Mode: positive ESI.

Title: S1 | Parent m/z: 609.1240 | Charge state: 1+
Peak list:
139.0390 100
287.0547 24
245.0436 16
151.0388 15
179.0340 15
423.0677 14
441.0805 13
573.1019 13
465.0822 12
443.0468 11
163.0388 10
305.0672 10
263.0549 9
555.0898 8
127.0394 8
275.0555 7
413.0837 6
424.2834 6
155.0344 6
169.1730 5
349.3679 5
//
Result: Ion C30H25O14+, likely [M+H]+ of C30H24O14; structure open. Confidence 0.94. RT = 117 s.
Chance of each structure for C30H24O14 [M+H]+: Oc1cc(O)c2c(c1)OC1(c3cc(O)c(O)c(O)c3)Oc3cc4c(c(O)c3C2C1O)CC(O)C(c1cc(O)c(O)c(O)c1)O4 (0.07) | O=C1C(O)=C2c3c(C4Oc5cc(O)cc(O)c5CC4O)cc(O)c(O)c3OC23CC1(O)OC1Cc2c(O)cc(O)cc2OC13 (0.07) | Oc1cc(O)c2c(c1)OC1(c3cc(O)c(O)c(O)c3)Oc3cc(O)c4c(c3C2C1O)OC(c1cc(O)c(O)c(O)c1)C(O)C4 (0.03) | something else (0.83)
Fragment ions: 127.0394 C6H7O3+ | 139.0390 C7H7O3+ | 151.0388 C8H7O3+ | 155.0344 C7H7O4+ | 163.0388 C9H7O3+ | 179.0340 C9H7O4+ | 245.0436 C13H9O5+ | 263.0549 C13H11O6+ | 275.0555 C14H11O6+ | 287.0547 C15H11O6+ | 305.0672 C15H13O7+ | 441.0805 C22H17O10+ | 443.0468 C17H15O14+ | 465.0822 C24H17O10+ | 573.1019 C30H21O12+ (loss of 2 H2O)

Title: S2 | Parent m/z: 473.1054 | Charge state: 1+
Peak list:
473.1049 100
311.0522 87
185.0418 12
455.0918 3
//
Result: Composition C21H22NaO11+; not identified further. Confidence 0.94. RT = 243 s.
Fragment ions: 185.0418 C6H10NaO5+ | 311.0522 C15H12NaO6+ | 473.1049 C21H22NaO11+ (precursor)

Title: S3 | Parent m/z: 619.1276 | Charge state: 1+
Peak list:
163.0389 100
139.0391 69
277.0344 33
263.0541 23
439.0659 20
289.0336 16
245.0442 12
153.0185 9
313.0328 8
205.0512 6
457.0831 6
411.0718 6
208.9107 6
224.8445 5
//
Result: Ion C28H27O16+, likely [M+H]+ of C28H26O16; structure open. Confidence 0.94. RT = 116 s.
Fragment ions: 139.0391 C7H7O3+ | 153.0185 C7H5O4+ | 163.0389 C9H7O3+ | 245.0442 C13H9O5+ | 263.0541 C13H11O6+ | 277.0344 C13H9O7+ | 289.0336 C14H9O7+ | 411.0718 C21H15O9+ | 439.0659 C22H15O10+

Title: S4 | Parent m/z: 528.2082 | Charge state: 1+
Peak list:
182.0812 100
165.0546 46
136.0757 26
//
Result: Composition C24H34NO12+; not identified further. Likely class: Carboxylic acids and derivatives. Confidence 1.00. RT = 137 s.
Fragment ions: 136.0757 C8H10NO+ | 165.0546 C9H9O3+ | 182.0812 C9H12NO3+

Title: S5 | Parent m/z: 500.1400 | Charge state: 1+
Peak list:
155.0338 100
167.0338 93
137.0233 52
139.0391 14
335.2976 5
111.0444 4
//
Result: Ion C21H26NO13+, likely [M+NH4]+ of C21H22O13; structure open. Confidence 0.99. RT = 240 s.
Chance of each structure for C21H22O13 [M+NH4]+: O=C(O)Cc1c(O)cc(OC2OC(CO)C(O)C(O)C2O)cc1OC(=O)c1ccc(O)c(O)c1 (0.15) | O=C(O)Cc1c(O)cc(O)cc1OC1OC(COC(=O)c2ccc(O)c(O)c2)C(O)C(O)C1O (in silico) (0.04) | something else (0.81)
Fragment ions: 137.0233 C7H5O3+ | 139.0391 C7H7O3+ | 155.0338 C7H7O4+ | 167.0338 C8H7O4+

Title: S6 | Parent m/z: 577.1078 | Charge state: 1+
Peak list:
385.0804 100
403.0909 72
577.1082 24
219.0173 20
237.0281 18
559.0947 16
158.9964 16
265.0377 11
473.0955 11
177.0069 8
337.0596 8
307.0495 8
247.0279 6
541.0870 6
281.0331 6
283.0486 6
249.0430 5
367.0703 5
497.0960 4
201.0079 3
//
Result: Ion C21H18FN8O11+; neutral C21H17FN8O11, RDBE 17; structure open. RT = 137 s.
Fragment ions: 158.9964 C5H2FNO4+• | 541.0870 C21H14FN8O9+ (loss of 2 H2O) | 559.0947 C21H16FN8O10+ (loss of H2O) | 577.1082 C21H18FN8O11+ (precursor)

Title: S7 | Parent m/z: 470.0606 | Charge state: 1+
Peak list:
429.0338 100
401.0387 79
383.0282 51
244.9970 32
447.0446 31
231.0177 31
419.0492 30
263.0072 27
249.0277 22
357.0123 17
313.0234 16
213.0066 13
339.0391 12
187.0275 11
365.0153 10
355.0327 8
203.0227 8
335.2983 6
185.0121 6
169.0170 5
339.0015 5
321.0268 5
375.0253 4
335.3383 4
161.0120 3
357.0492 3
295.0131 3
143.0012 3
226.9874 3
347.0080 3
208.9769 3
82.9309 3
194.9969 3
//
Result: Unknown. RT = 139 s

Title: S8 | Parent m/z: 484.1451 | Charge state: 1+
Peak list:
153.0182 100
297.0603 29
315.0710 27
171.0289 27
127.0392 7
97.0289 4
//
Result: Ion C21H26NO12+, likely [M+NH4]+ of C21H22O12; structure open. Confidence 0.99. RT = 234 s.
Fragment ions: 127.0392 C6H7O3+ | 153.0182 C7H5O4+ | 171.0289 C7H7O5+ | 297.0603 C13H13O8+ | 315.0710 C13H15O9+

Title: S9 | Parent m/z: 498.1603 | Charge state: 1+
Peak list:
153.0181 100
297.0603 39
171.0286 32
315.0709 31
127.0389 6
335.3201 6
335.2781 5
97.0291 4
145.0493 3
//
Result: Ion C22H28NO12+, likely [M+NH4]+ of C22H24O12; structure open. Confidence 0.99. RT = 247 s.
Fragment ions: 97.0291 C5H5O2+ | 127.0389 C6H7O3+ | 153.0181 C7H5O4+ | 171.0286 C7H7O5+ | 297.0603 C13H13O8+ | 315.0709 C13H15O9+

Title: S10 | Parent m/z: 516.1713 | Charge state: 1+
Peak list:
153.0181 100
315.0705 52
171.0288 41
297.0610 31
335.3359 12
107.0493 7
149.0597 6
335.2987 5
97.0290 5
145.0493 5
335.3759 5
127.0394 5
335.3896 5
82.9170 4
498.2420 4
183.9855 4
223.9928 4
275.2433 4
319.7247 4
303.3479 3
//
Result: Ion C22H30NO13+, likely [M+NH4]+ of C22H26O13; structure open. Confidence 0.97. RT = 165 s.
Chance of each structure for C22H26O13 [M+NH4]+: CC1=CC(O)C2(O)C=COC(OC3OC(COC(=O)c4cc(O)c(O)c(O)c4)C(O)C(O)C3O)C12 (0.11) | O=C(OCC1OC(OC(CO)C(O)c2ccc(O)cc2)C(O)C(O)C1O)c1cc(O)c(O)c(O)c1 (in silico) (0.10) | COc1cc(OC2OC(COC(=O)c3cc(O)c(O)c(O)c3)C(O)C(O)C2O)cc(OC)c1OC (0.05) | something else (0.74)
Fragment ions: 97.0290 C5H5O2+ | 107.0493 C7H7O+ | 127.0394 C6H7O3+ | 145.0493 C6H9O4+ | 149.0597 C9H9O2+ | 153.0181 C7H5O4+ | 171.0288 C7H7O5+ | 297.0610 C13H13O8+ | 315.0705 C13H15O9+

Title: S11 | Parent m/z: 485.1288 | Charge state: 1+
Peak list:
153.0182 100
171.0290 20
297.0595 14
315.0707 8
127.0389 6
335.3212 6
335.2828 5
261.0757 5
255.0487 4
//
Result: Composition C21H25O13+; not identified further. Likely class: Organooxygen compounds. Confidence 1.00. RT = 214 s.
Fragment ions: 127.0389 C6H7O3+ | 153.0182 C7H5O4+ | 171.0290 C7H7O5+ | 261.0757 C14H13O5+ | 297.0595 C13H13O8+ | 315.0707 C13H15O9+

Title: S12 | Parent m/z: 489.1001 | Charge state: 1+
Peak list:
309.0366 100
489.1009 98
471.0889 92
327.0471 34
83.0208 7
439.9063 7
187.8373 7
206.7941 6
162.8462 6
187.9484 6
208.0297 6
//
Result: Ion C21H22NaO12+, likely [M+Na]+ of C21H22O12; structure open. Confidence 0.97. RT = 121 s.
Fragment ions: 309.0366 C15H10NaO6+ | 327.0471 C15H12NaO7+ | 471.0889 C21H20NaO11+ (loss of H2O) | 489.1009 C21H22NaO12+ (precursor)

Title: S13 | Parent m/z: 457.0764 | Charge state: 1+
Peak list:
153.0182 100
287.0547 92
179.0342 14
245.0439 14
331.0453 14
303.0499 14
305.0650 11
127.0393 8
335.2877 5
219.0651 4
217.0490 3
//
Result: Ion C22H17O11+, likely [M+H]+ of C22H16O11; structure open. Confidence 0.92. RT = 237 s.
Fragment ions: 127.0393 C6H7O3+ | 153.0182 C7H5O4+ | 179.0342 C9H7O4+ | 245.0439 C13H9O5+ | 287.0547 C15H11O6+ | 303.0499 C15H11O7+ | 305.0650 C15H13O7+ | 331.0453 C16H11O8+

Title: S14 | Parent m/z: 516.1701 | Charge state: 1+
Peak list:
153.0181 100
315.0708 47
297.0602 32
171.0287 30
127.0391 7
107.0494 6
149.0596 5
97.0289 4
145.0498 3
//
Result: Ion C22H30NO13+, likely [M+NH4]+ of C22H26O13; structure open. Confidence 0.98. RT = 115 s.
Chance of each structure for C22H26O13 [M+NH4]+: CC1=CC(O)C2(O)C=COC(OC3OC(COC(=O)c4cc(O)c(O)c(O)c4)C(O)C(O)C3O)C12 (0.11) | O=C(OCC1OC(OC(CO)C(O)c2ccc(O)cc2)C(O)C(O)C1O)c1cc(O)c(O)c(O)c1 (in silico) (0.10) | COc1cc(OC2OC(COC(=O)c3cc(O)c(O)c(O)c3)C(O)C(O)C2O)cc(OC)c1OC (0.05) | something else (0.74)
Fragment ions: 97.0289 C5H5O2+ | 107.0494 C7H7O+ | 127.0391 C6H7O3+ | 149.0596 C9H9O2+ | 153.0181 C7H5O4+ | 171.0287 C7H7O5+ | 297.0602 C13H13O8+ | 315.0708 C13H15O9+

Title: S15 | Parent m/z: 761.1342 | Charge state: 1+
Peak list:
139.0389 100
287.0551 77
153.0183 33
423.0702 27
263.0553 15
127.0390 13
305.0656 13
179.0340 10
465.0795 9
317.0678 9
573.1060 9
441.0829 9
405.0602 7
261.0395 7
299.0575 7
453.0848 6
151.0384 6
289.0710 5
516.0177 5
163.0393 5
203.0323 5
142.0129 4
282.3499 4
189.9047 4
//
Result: Ion C37H29O18+, likely [M+H]+ of C37H28O18; structure open. Confidence 0.95. RT = 116 s.
Fragment ions: 127.0390 C6H7O3+ | 139.0389 C7H7O3+ | 151.0384 C8H7O3+ | 153.0183 C7H5O4+ | 163.0393 C9H7O3+ | 179.0340 C9H7O4+ | 261.0395 C13H9O6+ | 263.0553 C13H11O6+ | 287.0551 C15H11O6+ | 289.0710 C15H13O6+ | 305.0656 C15H13O7+ | 405.0602 C22H13O8+ | 423.0702 C22H15O9+ | 441.0829 C22H17O10+ | 573.1060 C30H21O12+

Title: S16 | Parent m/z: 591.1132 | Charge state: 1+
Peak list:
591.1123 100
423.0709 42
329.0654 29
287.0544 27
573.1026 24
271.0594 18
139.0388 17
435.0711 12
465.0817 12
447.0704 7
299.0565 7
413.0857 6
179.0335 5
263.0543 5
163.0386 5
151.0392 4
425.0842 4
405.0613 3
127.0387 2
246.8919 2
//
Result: Composition C30H23O13+; not identified further. Likely class: Flavonoids. Confidence 0.99. RT = 116 s.
Fragment ions: 127.0387 C6H7O3+ | 139.0388 C7H7O3+ | 151.0392 C8H7O3+ | 163.0386 C9H7O3+ | 179.0335 C9H7O4+ | 263.0543 C13H11O6+ | 271.0594 C15H11O5+ | 287.0544 C15H11O6+ | 299.0565 C16H11O6+ | 329.0654 C17H13O7+ | 405.0613 C22H13O8+ | 413.0857 C21H17O9+ | 423.0709 C22H15O9+ | 435.0711 C23H15O9+ | 447.0704 C24H15O9+ | 465.0817 C24H17O10+ | 573.1026 C30H21O12+ (loss of H2O) | 591.1123 C30H23O13+ (precursor)

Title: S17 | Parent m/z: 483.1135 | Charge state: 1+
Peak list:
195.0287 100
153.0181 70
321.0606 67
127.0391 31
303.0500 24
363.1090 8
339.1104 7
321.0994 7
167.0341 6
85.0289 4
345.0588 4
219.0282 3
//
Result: Ion C21H23O13+, likely [M+H]+ of C21H22O13; structure open. Likely class: Flavonoids. Confidence 0.95. RT = 202 s.
Fragment ions: 85.0289 C4H5O2+ | 127.0391 C6H7O3+ | 153.0181 C7H5O4+ | 167.0341 C8H7O4+ | 195.0287 C9H7O5+ | 303.0500 C15H11O7+ | 321.0606 C15H13O8+ | 363.1090 C18H19O8+

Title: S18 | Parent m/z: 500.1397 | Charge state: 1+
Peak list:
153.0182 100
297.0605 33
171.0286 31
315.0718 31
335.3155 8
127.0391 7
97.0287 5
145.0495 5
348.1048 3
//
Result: Ion C21H26NO13+, likely [M+NH4]+ of C21H22O13; structure open. Confidence 0.99. RT = 207 s.
Chance of each structure for C21H22O13 [M+NH4]+: COc1cc(C(=O)O)ccc1OC1OC(COC(=O)c2cc(O)c(O)c(O)c2)C(O)C(O)C1O (0.45) | Myrciaphenone B, CC(=O)c1c(O)cc(O)cc1OC1OC(COC(=O)c2cc(O)c(O)c(O)c2)C(O)C(O)C1O (0.10) | COc1cc(C(=O)OC2OC(COC(=O)c3cc(O)c(O)c(O)c3)C(O)C(O)C2O)ccc1O (0.07) | something else (0.38)
Fragment ions: 97.0287 C5H5O2+ | 127.0391 C6H7O3+ | 145.0495 C6H9O4+ | 153.0182 C7H5O4+ | 171.0286 C7H7O5+ | 297.0605 C13H13O8+ | 315.0718 C13H15O9+

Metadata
Organism: Morella pensylvanica
Mass spectrometer: Orbitrap Fusion
Setting: botanical garden, adult live plants
Material: flower
Project: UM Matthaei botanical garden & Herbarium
Keywords: Plant peptides
Accession: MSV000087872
